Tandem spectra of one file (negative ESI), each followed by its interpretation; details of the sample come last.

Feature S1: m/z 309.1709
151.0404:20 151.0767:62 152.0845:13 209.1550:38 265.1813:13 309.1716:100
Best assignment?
The ion is C17H25O5-.
Fragment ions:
309.1716 = C17H25O5- precursor
265.1813 = C16H25O3-
209.1550 = C13H21O2-
152.0845 = C9H12O2-•
151.0767 = C9H11O2-
151.0404 = C8H7O3-

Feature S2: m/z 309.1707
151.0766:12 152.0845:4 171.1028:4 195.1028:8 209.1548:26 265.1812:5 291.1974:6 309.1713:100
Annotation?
The ion is C17H25O5-.
Fragment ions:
309.1713 = C17H25O5- precursor
265.1812 = C16H25O3-
209.1548 = C13H21O2-
195.1028 = C11H15O3-
171.1028 = C9H15O3-
152.0845 = C9H12O2-•
151.0766 = C9H11O2-

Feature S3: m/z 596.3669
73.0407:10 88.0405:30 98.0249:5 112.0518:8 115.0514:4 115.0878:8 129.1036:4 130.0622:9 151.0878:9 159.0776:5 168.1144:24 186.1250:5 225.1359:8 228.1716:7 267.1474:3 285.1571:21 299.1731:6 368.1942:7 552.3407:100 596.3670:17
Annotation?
The ion is C29H50N5O8-.
Fragment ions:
596.3670 = C29H50N5O8- precursor
552.3407 = C27H46N5O7-
368.1942 = C16H26N5O5-
299.1731 = C13H23N4O4-
285.1571 = C12H21N4O4-
228.1716 = C11H22N3O2-
225.1359 = C10H17N4O2-
186.1250 = C8H16N3O2-
168.1144 = C8H14N3O-
159.0776 = C6H11N2O3-
151.0878 = C8H11N2O-
130.0622 = C4H8N3O2-
129.1036 = C6H13N2O-
115.0878 = C5H11N2O-
115.0514 = C4H7N2O2-
112.0518 = C4H6N3O-
98.0249 = C4H4NO2-
88.0405 = C3H6NO2-
73.0407 = C2H5N2O-

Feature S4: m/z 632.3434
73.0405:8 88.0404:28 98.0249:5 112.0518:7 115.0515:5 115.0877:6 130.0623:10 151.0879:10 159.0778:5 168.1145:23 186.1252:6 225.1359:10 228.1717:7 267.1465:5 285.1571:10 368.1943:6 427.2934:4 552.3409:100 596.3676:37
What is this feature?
Ion C29H51ClN5O8-, likely [M+Cl]- of C29H51N5O8; structure open.
Fragment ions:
596.3676 = C29H50N5O8-
368.1943 = C16H26N5O5-
285.1571 = C12H21N4O4-
267.1465 = C12H19N4O3-
228.1717 = C11H22N3O2-
225.1359 = C10H17N4O2-
186.1252 = C8H16N3O2-
168.1145 = C8H14N3O-
159.0778 = C6H11N2O3-
151.0879 = C8H11N2O-
130.0623 = C4H8N3O2-
115.0877 = C5H11N2O-
115.0515 = C4H7N2O2-
112.0518 = C4H6N3O-
98.0249 = C4H4NO2-
88.0404 = C3H6NO2-
73.0405 = C2H5N2O-

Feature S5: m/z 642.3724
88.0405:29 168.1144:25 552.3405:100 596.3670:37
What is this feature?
The ion is C30H52N5O10-.
Fragment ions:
596.3670 = C29H50N5O8-
552.3405 = C27H46N5O7-
168.1144 = C8H14N3O-
88.0405 = C3H6NO2-

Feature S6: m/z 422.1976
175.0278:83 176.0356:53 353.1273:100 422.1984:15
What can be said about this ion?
Ion C25H28NO5-, likely [M-H]- of C25H29NO5; structure open.
Fragment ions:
422.1984 = C25H28NO5- precursor
353.1273 = C20H19NO5-•
176.0356 = C9H6NO3-
175.0278 = C9H5NO3-•

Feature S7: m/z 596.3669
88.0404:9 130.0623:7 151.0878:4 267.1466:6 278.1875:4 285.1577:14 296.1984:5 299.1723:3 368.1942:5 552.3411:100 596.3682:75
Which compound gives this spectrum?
Ion C29H50N5O8-, likely [M-H]- of C29H51N5O8; structure open.
Fragment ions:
596.3682 = C29H50N5O8- precursor
552.3411 = C27H46N5O7-
368.1942 = C16H26N5O5-
296.1984 = C15H26N3O3-
285.1577 = C12H21N4O4-
267.1466 = C12H19N4O3-
130.0623 = C4H8N3O2-
88.0404 = C3H6NO2-

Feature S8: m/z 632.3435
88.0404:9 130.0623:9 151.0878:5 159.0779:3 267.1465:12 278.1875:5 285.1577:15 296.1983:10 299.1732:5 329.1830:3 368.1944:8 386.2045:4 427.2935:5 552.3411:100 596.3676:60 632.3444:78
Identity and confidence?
Ion C29H51ClN5O8-, likely [M+Cl]- of C29H51N5O8; structure open.
Fragment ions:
632.3444 = C29H51ClN5O8- precursor
596.3676 = C29H50N5O8-
368.1944 = C16H26N5O5-
299.1732 = C13H23N4O4-
296.1983 = C15H26N3O3-
285.1577 = C12H21N4O4-
278.1875 = C15H24N3O2-
267.1465 = C12H19N4O3-
151.0878 = C8H11N2O-
130.0623 = C4H8N3O2-
88.0404 = C3H6NO2-

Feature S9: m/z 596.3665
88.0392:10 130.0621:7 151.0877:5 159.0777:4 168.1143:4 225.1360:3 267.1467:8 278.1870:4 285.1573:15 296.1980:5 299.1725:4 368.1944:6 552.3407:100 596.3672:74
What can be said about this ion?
The ion is C29H50N5O8-.
Fragment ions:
596.3672 = C29H50N5O8- precursor
552.3407 = C27H46N5O7-
368.1944 = C16H26N5O5-
299.1725 = C13H23N4O4-
296.1980 = C15H26N3O3-
285.1573 = C12H21N4O4-
267.1467 = C12H19N4O3-
168.1143 = C8H14N3O-
151.0877 = C8H11N2O-
130.0621 = C4H8N3O2-

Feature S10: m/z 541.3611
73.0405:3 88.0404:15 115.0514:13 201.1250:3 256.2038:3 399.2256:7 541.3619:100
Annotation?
Ion C27H49N4O7-, likely [M-H]- of C27H50N4O7; structure open.
Fragment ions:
541.3619 = C27H49N4O7- precursor
399.2256 = C18H31N4O6-
256.2038 = C13H26N3O2-
201.1250 = C9H17N2O3-
115.0514 = C4H7N2O2-
88.0404 = C3H6NO2-
73.0405 = C2H5N2O-

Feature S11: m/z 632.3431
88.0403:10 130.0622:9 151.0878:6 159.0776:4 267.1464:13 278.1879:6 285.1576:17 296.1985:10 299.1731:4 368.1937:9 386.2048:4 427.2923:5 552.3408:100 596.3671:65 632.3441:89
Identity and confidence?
Ion C29H51ClN5O8-, likely [M+Cl]- of C29H51N5O8; structure open.
Fragment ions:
632.3441 = C29H51ClN5O8- precursor
596.3671 = C29H50N5O8-
427.2923 = C21H39N4O5-
386.2048 = C16H28N5O6-
368.1937 = C16H26N5O5-
296.1985 = C15H26N3O3-
285.1576 = C12H21N4O4-
278.1879 = C15H24N3O2-
267.1464 = C12H19N4O3-
159.0776 = C6H11N2O3-
151.0878 = C8H11N2O-
130.0622 = C4H8N3O2-
88.0403 = C3H6NO2-

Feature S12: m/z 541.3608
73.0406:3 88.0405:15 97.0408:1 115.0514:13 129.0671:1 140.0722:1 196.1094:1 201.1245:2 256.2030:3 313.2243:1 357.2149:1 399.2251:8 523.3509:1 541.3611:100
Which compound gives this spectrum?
Ion C27H49N4O7-, likely [M-H]- of C27H50N4O7; structure open.
Fragment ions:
541.3611 = C27H49N4O7- precursor
523.3509 = C27H47N4O6-
399.2251 = C18H31N4O6-
357.2149 = C16H29N4O5-
313.2243 = C15H29N4O3-
256.2030 = C13H26N3O2-
201.1245 = C9H17N2O3-
196.1094 = C9H14N3O2-
140.0722 = C7H10NO2-
129.0671 = C5H9N2O2-
115.0514 = C4H7N2O2-
97.0408 = C4H5N2O-
88.0405 = C3H6NO2-
73.0406 = C2H5N2O-

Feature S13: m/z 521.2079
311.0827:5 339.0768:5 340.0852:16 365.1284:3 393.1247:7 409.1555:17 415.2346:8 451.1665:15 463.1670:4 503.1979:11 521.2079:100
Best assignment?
Ion C32H29N2O5-, likely [M-H]- of C32H30N2O5; structure open.
Fragment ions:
521.2079 = C32H29N2O5- precursor
503.1979 = C32H27N2O4-
463.1670 = C29H23N2O4-
451.1665 = C28H23N2O4-
409.1555 = C26H21N2O3-
393.1247 = C25H17N2O3-
340.0852 = C21H12N2O3-•
339.0768 = C21H11N2O3-
311.0827 = C20H11N2O2-

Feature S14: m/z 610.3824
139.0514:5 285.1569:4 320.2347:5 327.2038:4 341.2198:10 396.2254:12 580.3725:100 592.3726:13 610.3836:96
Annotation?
The ion is C30H52N5O8-.
Fragment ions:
610.3836 = C30H52N5O8- precursor
592.3726 = C30H50N5O7-
580.3725 = C29H50N5O7-
396.2254 = C18H30N5O5-
341.2198 = C16H29N4O4-
327.2038 = C15H27N4O4-
320.2347 = C18H30N3O2-
285.1569 = C12H21N4O4-
139.0514 = C6H7N2O2-

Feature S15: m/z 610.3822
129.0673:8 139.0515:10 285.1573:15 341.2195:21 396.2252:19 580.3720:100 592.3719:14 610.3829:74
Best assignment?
The ion is C30H52N5O8-.
Fragment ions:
610.3829 = C30H52N5O8- precursor
592.3719 = C30H50N5O7-
580.3720 = C29H50N5O7-
396.2252 = C18H30N5O5-
341.2195 = C16H29N4O4-
285.1573 = C12H21N4O4-
139.0515 = C6H7N2O2-
129.0673 = C5H9N2O2-

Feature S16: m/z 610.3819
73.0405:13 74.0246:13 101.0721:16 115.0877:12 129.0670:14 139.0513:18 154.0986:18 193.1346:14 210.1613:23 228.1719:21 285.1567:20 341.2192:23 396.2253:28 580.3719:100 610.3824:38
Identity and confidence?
Ion C30H52N5O8-, likely [M-H]- of C30H53N5O8; structure open.
Fragment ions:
610.3824 = C30H52N5O8- precursor
580.3719 = C29H50N5O7-
396.2253 = C18H30N5O5-
285.1567 = C12H21N4O4-
228.1719 = C11H22N3O2-
210.1613 = C11H20N3O-
193.1346 = C11H17N2O-
154.0986 = C7H12N3O-
139.0513 = C6H7N2O2-
129.0670 = C5H9N2O2-
115.0877 = C5H11N2O-
101.0721 = C4H9N2O-
74.0246 = C2H4NO2-
73.0405 = C2H5N2O-

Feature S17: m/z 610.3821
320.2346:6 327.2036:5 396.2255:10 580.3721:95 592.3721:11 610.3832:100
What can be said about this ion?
The ion is C30H52N5O8-.
Fragment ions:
610.3832 = C30H52N5O8- precursor
592.3721 = C30H50N5O7-
580.3721 = C29H50N5O7-
396.2255 = C18H30N5O5-
320.2346 = C18H30N3O2-

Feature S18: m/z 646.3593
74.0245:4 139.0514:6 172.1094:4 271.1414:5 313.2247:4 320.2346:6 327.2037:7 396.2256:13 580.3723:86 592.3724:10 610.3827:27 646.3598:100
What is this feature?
Ion C30H53ClN5O8-, likely [M+Cl]- of C30H53N5O8; structure open.
Fragment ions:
646.3598 = C30H53ClN5O8- precursor
610.3827 = C30H52N5O8-
592.3724 = C30H50N5O7-
580.3723 = C29H50N5O7-
396.2256 = C18H30N5O5-
327.2037 = C15H27N4O4-
320.2346 = C18H30N3O2-
313.2247 = C15H29N4O3-
271.1414 = C11H19N4O4-
172.1094 = C7H14N3O2-
139.0514 = C6H7N2O2-
74.0245 = C2H4NO2-

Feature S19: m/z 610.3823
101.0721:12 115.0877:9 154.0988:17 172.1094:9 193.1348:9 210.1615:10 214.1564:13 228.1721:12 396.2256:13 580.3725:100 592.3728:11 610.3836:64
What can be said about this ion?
The ion is C30H52N5O8-.
Fragment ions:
610.3836 = C30H52N5O8- precursor
592.3728 = C30H50N5O7-
580.3725 = C29H50N5O7-
396.2256 = C18H30N5O5-
228.1721 = C11H22N3O2-
214.1564 = C10H20N3O2-
210.1615 = C11H20N3O-
193.1348 = C11H17N2O-
172.1094 = C7H14N3O2-
154.0988 = C7H12N3O-
115.0877 = C5H11N2O-
101.0721 = C4H9N2O-

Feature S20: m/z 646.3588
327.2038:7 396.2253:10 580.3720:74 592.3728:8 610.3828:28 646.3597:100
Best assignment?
Ion C30H53ClN5O8-, likely [M+Cl]- of C30H53N5O8; structure open.
Fragment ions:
646.3597 = C30H53ClN5O8- precursor
610.3828 = C30H52N5O8-
592.3728 = C30H50N5O7-
580.3720 = C29H50N5O7-
396.2253 = C18H30N5O5-
327.2038 = C15H27N4O4-

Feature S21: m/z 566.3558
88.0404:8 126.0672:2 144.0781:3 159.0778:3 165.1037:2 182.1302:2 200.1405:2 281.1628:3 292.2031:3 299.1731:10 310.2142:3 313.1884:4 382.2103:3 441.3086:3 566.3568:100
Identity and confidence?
Ion C28H48N5O7-, likely [M-H]- of C28H49N5O7; structure open.
Fragment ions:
566.3568 = C28H48N5O7- precursor
441.3086 = C22H41N4O5-
382.2103 = C17H28N5O5-
313.1884 = C14H25N4O4-
310.2142 = C16H28N3O3-
299.1731 = C13H23N4O4-
292.2031 = C16H26N3O2-
281.1628 = C13H21N4O3-
200.1405 = C9H18N3O2-
182.1302 = C9H16N3O-
165.1037 = C9H13N2O-
159.0778 = C6H11N2O3-
144.0781 = C5H10N3O2-
126.0672 = C5H8N3O-
88.0404 = C3H6NO2-
Chance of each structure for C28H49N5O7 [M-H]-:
0.30 Isariin C, CCCCCCC1CC(=O)NCC(=O)NC(C(C)C)C(=O)NC(CC(C)C)C(=O)NC(C)C(=O)NC(C)C(=O)O1
0.03 CCCCCCC(C)C1CC(=O)NCC(=O)NC(C)C(=O)NC(CC(C)C)C(=O)NC(C)C(=O)NC(C)C(=O)O1 (in silico)
0.67 none of these

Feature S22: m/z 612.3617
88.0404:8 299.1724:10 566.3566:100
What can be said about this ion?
The ion is C29H50N5O9-.
Fragment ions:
566.3566 = C28H48N5O7-
299.1724 = C13H23N4O4-
88.0404 = C3H6NO2-
